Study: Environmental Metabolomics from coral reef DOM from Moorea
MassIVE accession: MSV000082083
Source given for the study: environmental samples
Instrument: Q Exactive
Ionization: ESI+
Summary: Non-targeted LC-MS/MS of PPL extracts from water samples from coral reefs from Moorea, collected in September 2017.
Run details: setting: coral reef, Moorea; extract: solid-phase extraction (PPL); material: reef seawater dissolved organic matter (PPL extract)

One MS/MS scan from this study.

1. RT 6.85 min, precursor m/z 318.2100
{119.086, 41} = C9H11+
{135.117, 31} = C10H15+
{177.164, 42} = C13H21+
{195.120, 32}
{205.159, 29} = C14H21O+
{213.131, 75} = C12H21OS+
{223.170, 57} = C14H23O2+ loss of C2H9NOS
{241.180, 30} = C14H25O3+ loss of C2H7NS
{255.142, 39} = C14H23O2S+ loss of C2H9NO
{301.183, 100} = C16H29O3S+ loss of NH3
Which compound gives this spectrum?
Tentative composition C16H32NO3S+. Confidence 0.84.
